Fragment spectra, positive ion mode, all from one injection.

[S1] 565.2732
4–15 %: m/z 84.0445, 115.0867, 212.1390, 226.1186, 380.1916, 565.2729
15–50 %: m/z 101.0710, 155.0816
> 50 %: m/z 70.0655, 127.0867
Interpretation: Fragments: 226.1186 C10H16N3O3+, 155.0816 C7H11N2O2+, 127.0867 C6H11N2O+, 115.0867 C5H11N2O+, 101.0710 C4H9N2O+, 70.0655 C4H8N+. Likely formula C24H36N8O8 ([M+H]+, ion C24H37N8O8+). Likely class: Carboxylic acids and derivatives. (p = 0.99). tR 0.4 min.

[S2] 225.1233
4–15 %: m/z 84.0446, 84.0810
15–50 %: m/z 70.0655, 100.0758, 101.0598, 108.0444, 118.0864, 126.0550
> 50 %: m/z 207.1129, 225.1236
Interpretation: Peaks explained: 207.1129 C11H15N2O2+, 108.0444 C6H6NO+. Likely formula C11H16N2O3 ([M+H]+, ion C11H17N2O3+). (p = 0.85). tR 0.5 min.

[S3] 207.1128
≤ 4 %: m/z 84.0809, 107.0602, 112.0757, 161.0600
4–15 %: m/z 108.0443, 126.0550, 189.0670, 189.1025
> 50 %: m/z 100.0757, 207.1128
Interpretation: Assigned ions: 189.1025 C11H13N2O+, 126.0550 C6H8NO2+, 108.0443 C6H6NO+, 100.0757 C5H10NO+. Composition C11H15N2O2+; not identified further. (p = 1.00). tR 0.5 min.

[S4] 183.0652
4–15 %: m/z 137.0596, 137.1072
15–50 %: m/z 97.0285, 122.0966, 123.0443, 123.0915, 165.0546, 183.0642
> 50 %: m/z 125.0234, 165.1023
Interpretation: Fragments: 125.0234 C6H5O3+, 97.0285 C5H5O2+. Likely formula C9H10O4 ([M+H]+, ion C9H11O4+). (p = 0.95). tR 0.5 min.

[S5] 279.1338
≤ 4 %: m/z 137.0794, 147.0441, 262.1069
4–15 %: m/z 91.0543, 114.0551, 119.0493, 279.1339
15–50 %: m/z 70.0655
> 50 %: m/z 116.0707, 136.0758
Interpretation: Characteristic ions: 136.0758 tyrosine immonium. [M+H]+, C14H18N2O4, C1(C(=O)O)CCCN1C(=O)C(N)Cc1ccc(O)cc1, tyrosyl-proline [level 2]. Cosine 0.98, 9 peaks. tR 0.6 min.

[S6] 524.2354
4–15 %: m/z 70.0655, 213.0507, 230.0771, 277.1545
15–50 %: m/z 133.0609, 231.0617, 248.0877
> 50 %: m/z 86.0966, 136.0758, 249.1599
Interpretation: Main product ions: 249.1599 C14H21N2O2+, 248.0877 C8H14N3O6+, 231.0617 C8H11N2O6+, 136.0758 C8H10NO+, 133.0609 C4H9N2O3+, 86.0966 C5H12N+. Likely formula C23H33N5O9 ([M+H]+, ion C23H34N5O9+). Likely class: Polypeptides. (p = 0.98). tR 0.6 min.

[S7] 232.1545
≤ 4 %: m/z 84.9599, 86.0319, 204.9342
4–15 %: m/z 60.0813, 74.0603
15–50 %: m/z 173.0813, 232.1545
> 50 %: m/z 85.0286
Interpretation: Peaks explained: 173.0813 C8H13O4+, 85.0286 C4H5O2+. CAR 4:0, C11H22NO4, [M]+ (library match). Compound class: acylcarnitine. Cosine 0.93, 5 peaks. tR 0.6 min.

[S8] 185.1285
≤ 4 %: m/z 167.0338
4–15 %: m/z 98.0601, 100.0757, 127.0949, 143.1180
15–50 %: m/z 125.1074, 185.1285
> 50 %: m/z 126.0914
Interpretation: Main product ions: 143.1180 C7H15N2O+, 126.0914 C7H12NO+, 125.1074 C7H13N2+. Composition C9H17N2O2+; not identified further. Likely class: Pyrrolidines. (p = 1.00). tR 0.6 min.

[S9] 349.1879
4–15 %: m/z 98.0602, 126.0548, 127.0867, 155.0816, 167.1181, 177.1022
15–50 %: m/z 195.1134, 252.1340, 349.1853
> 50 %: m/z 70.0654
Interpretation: Peaks explained: 252.1340 C12H18N3O3+, 70.0654 C4H8N+. Likely formula C17H24N4O4 ([M+H]+, ion C17H25N4O4+). (p = 0.95). tR 0.7 min.
Ranked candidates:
- O=C1NCC(=O)N2CCCC2C(=O)N2CCCC2C(=O)N2CCCC12 as [M+H]+ (in silico) 0.14
- O=C(O)C1CCCN1C(=O)CNC(=O)C1CCCN1C(=O)C1CCCN1 as [M+H-H2O]+ (in silico) 0.04
- none of these 0.82

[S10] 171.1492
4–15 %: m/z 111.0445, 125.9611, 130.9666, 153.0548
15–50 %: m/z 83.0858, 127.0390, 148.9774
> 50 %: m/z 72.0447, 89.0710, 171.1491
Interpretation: Fragment formulas: 89.0710 C3H9N2O+, 72.0447 C3H6NO+. Likely formula C9H18N2O ([M+H]+, ion C9H19N2O+). (p = 0.95). tR 0.7 min.
Ranked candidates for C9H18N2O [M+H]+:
- 3-Cyclohexyl-1,1-dimethylurea, CN(C)C(=O)NC1CCCCC1 0.32
- none of these 0.68

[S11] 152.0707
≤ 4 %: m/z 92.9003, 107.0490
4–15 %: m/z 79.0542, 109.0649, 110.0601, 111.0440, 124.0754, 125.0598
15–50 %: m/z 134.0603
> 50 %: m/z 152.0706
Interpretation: Composition C8H10NO2+; not identified further. (p = 1.00). tR 0.8 min.

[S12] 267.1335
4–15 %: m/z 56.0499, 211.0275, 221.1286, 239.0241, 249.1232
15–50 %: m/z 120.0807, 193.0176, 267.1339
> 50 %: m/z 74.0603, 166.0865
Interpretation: Fragment formulas: 166.0865 C9H12NO2+, 74.0603 C3H8NO+. H-Thr-Phe-OH, C13H18N2O4, [M+H]+, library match (level 2). SMILES CC(O)C(N)C(=O)NC(Cc1ccccc1)C(=O)O. Compound class: Carboxylic acids and derivatives. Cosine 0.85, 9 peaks. tR 0.9 min.

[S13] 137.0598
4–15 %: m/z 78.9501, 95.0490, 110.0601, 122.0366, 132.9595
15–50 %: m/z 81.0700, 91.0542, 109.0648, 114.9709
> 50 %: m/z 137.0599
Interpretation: Assigned ions: 109.0648 C7H9O+, 95.0490 C6H7O+, 91.0542 C7H7+, 81.0700 C6H9+. Composition C8H9O2+; not identified further. (p = 1.00). tR 0.9 min.
Ranked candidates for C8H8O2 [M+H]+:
- Phenylacetic acid, O=C(O)Cc1ccccc1 0.10
- 5-[(E)-but-2-enylidene]furan-2-one, CC=CC=C1C=CC(=O)O1 0.03
- none of these 0.87

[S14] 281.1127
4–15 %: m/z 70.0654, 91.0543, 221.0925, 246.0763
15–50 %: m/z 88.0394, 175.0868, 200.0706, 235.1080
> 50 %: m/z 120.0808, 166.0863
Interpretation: Fragments: 235.1080 C12H15N2O3+, 200.0706 C12H10NO2+, 175.0868 C10H11N2O+, 166.0863 C9H12NO2+, 120.0808 C8H10N+, 88.0394 C3H6NO2+. Neutral formula C13H16N2O5 ([M+H]+); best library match Asp-Phe, SMILES NC(CC(=O)O)C(O)=NC(Cc1ccccc1)C(=O)O. (Organic acids and derivatives / Carboxylic acids and derivatives). tR 1.0 min.

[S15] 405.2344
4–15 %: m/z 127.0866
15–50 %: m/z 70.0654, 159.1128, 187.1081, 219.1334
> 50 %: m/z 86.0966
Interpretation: Fragment formulas: 159.1128 C7H15N2O2+, 86.0966 C5H12N+. Likely formula C17H32N4O7 ([M+H]+, ion C17H33N4O7+). (p = 0.98). tR 1.0 min.
Ranked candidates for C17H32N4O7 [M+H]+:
- CC(C)CC(NC(=O)C(NC(=O)C(N)CO)C(C)C)C(=O)NC(CO)C(=O)O 0.44
- CCC(C)C(NC(=O)C(NC(=O)C(N)CO)C(C)C)C(=O)NC(CO)C(=O)O (in silico) 0.04
- none of these 0.52

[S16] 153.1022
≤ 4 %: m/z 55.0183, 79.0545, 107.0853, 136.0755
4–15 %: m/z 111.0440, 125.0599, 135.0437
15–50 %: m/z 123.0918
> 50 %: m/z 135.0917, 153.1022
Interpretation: Composition C8H13N2O+; not identified further. (p = 0.98). tR 1.1 min.

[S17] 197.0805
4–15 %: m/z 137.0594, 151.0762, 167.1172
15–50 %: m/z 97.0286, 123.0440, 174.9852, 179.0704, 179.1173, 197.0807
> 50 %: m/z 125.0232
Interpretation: Fragment formulas: 179.0704 C10H11O3+, 125.0232 C6H5O3+, 123.0440 C7H7O2+. Composition C10H13O4+; not identified further. (p = 1.00). tR 1.1 min.

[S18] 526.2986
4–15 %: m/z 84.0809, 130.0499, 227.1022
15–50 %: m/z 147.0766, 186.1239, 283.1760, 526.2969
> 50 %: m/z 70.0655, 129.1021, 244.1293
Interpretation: Fragment formulas: 244.1293 C10H18N3O4+, 129.1021 C6H13N2O+, 70.0655 C4H8N+. Likely formula C23H39N7O7 ([M+H]+, ion C23H40N7O7+). (p = 0.99). tR 1.2 min.
Ranked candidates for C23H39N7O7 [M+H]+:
- NCCCCC(NC(=O)CNC(=O)C1CCCN1)C(=O)N1CCCC1C(=O)NC(CCC(N)=O)C(=O)O (in silico) 0.17
- NCCCCC(NC(=O)C1CCCN1C(=O)CN)C(=O)N1CCCC1C(=O)NC(CCC(N)=O)C(=O)O (in silico) 0.03
- none of these 0.80

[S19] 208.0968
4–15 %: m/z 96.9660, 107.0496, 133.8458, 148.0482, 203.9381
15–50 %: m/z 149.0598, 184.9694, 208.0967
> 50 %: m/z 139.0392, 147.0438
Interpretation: Assigned ions: 149.0598 C9H9O2+, 147.0438 C9H7O2+, 139.0392 C7H7O3+, 107.0496 C7H7O+. Composition C11H14NO3+; not identified further. (p = 1.00). tR 1.2 min.

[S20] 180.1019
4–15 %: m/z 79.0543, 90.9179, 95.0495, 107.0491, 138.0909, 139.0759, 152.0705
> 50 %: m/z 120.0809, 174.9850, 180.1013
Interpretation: Peaks explained: 138.0909 C8H12NO+, 120.0809 C8H10N+, 95.0495 C6H7O+, 79.0543 C6H7+. Composition C10H14NO2+; not identified further. (p = 1.00). tR 1.3 min.

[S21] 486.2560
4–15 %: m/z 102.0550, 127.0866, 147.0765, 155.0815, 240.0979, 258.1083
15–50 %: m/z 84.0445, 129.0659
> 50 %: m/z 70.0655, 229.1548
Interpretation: Fragments: 229.1548 C11H21N2O3+, 129.0659 C5H9N2O2+, 70.0655 C4H8N+. Composition C21H36N5O8+; not identified further. (p = 1.00). tR 1.6 min.

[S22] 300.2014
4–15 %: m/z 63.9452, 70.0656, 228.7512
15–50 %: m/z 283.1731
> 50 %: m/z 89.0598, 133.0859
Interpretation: Peaks explained: 133.0859 C6H13O3+, 89.0598 C4H9O2+. C12H26O7, seen as [M+NH4]+; assigned to Hexaethylene glycol, OCCOCCOCCOCCOCCOCCO. Likely class: Organooxygen compounds. (p = 0.94). tR 1.7 min.
Ranked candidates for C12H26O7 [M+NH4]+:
- Hexaethylene glycol, OCCOCCOCCOCCOCCOCCO 0.94
- none of these 0.06

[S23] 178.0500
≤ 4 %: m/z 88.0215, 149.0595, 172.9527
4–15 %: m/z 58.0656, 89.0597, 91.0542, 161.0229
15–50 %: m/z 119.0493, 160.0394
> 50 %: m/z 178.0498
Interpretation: Peaks explained: 160.0394 C9H6NO2+, 119.0493 C8H7O+, 91.0542 C7H7+. Composition C9H8NO3+; not identified further. (p = 1.00). tR 1.8 min.

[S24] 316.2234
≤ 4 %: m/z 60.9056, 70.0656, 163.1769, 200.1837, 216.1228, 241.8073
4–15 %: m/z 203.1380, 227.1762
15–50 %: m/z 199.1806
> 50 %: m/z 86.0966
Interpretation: Fragment formulas: 227.1762 C12H23N2O2+, 199.1806 C11H23N2O+, 86.0966 C5H12N+. Likely formula C15H29N3O4 ([M+H]+, ion C15H30N3O4+). Likely class: Polypeptides. (p = 1.00). tR 1.8 min.
Ranked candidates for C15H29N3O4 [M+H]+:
- Ile-Ile-Ala, CCC(C)C(N)C(=O)NC(C(=O)NC(C)C(=O)O)C(C)CC 0.09
- Leu-Leu-Ala, CC(C)CC(N)C(=O)NC(CC(C)C)C(=O)NC(C)C(=O)O 0.06
- Ile-Leu-Ala, CCC(C)C(N)C(=O)NC(CC(C)C)C(=O)NC(C)C(=O)O 0.06
- Leu-Ile-Ala, CCC(C)C(NC(=O)C(N)CC(C)C)C(=O)NC(C)C(=O)O 0.05
- none of these 0.74

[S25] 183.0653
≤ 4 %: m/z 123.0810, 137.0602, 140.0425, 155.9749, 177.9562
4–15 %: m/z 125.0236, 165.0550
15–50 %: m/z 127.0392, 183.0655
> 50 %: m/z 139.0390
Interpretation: Assigned ions: 165.0550 C9H9O3+, 139.0390 C7H7O3+, 127.0392 C6H7O3+, 125.0236 C6H5O3+. Likely formula C9H10O4 ([M+H]+, ion C9H11O4+). (p = 0.91). tR 1.8 min.
Ranked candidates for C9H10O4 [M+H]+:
- 2-(hydroxymethyl)-2,3-dihydro-1,4-benzodioxin-6-ol, OCC1COc2cc(O)ccc2O1 0.04
- 3-(2,4,6-trihydroxyphenyl)propanal, O=CCCc1c(O)cc(O)cc1O 0.03
- 3,4-dihydro-2H-chromene-3,5,7-triol, Oc1cc(O)c2c(c1)OCC(O)C2 0.03
- none of these 0.90

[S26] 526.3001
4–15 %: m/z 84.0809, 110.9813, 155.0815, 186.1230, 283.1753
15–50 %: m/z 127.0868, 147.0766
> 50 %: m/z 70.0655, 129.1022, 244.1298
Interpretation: Main product ions: 147.0766 C5H11N2O3+, 129.1022 C6H13N2O+, 70.0655 C4H8N+. Likely formula C23H39N7O7 ([M+H]+, ion C23H40N7O7+). Likely class: Polypeptides. (p = 0.99). tR 1.9 min.
Ranked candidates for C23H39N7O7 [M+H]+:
- NCCCCC(NC(=O)CNC(=O)C1CCCN1)C(=O)N1CCCC1C(=O)NC(CCC(N)=O)C(=O)O (in silico) 0.17
- NCCCCC(NC(=O)C1CCCN1C(=O)CN)C(=O)N1CCCC1C(=O)NC(CCC(N)=O)C(=O)O (in silico) 0.03
- none of these 0.80

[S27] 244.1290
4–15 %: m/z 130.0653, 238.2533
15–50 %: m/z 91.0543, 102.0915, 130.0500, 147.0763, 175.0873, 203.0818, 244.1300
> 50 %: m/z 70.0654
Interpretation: Fragments: 147.0763 C5H11N2O3+, 130.0653 C9H8N+, 130.0500 C5H8NO3+, 102.0915 C5H12NO+, 91.0543 C7H7+, 70.0654 C4H8N+. Composition C10H18N3O4+; not identified further. (p = 1.00). tR 1.9 min.

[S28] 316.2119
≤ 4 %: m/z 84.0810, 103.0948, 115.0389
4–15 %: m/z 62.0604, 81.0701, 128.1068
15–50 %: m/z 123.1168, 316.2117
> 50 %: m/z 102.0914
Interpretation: Fragment formulas: 128.1068 C7H14NO+, 123.1168 C9H15+, 102.0914 C5H12NO+, 81.0701 C6H9+, 62.0604 C2H8NO+. Likely formula C16H29NO5 ([M+H]+, ion C16H30NO5+). (p = 0.92). tR 2.1 min.
Ranked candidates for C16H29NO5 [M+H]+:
- COC(=O)CCC(=O)OCCN1C(C)(C)CC(O)CC1(C)C 0.11
- CC1(C)CC(OC(=O)CCCC(=O)O)CC(C)(C)N1CCO (in silico) 0.03
- COC(=O)CCC(=O)OC1CC(C)(C)N(CCO)C(C)(C)C1 (in silico) 0.03
- none of these 0.83

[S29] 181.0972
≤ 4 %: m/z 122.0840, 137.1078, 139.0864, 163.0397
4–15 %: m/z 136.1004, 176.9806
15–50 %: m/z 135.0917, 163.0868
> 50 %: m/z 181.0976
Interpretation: Fragments: 163.0868 C9H11N2O+, 135.0917 C8H11N2+. Composition C9H13N2O2+; not identified further. (p = 1.00). tR 2.1 min.

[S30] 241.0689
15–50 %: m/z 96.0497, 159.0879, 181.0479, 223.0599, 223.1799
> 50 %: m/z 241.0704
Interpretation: Unassigned. tR 2.2 min.

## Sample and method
Sample origin: Homo sapiens
MS platform: Q Exactive
Study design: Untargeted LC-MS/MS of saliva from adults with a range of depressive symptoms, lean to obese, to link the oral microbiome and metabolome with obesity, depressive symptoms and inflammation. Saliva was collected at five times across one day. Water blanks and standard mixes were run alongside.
Run details: material: saliva; extract: 80% methanol; time: 10:00 h
Data set: SEED - Saliva Dataset
Tags: saliva, human, SEED
Accession: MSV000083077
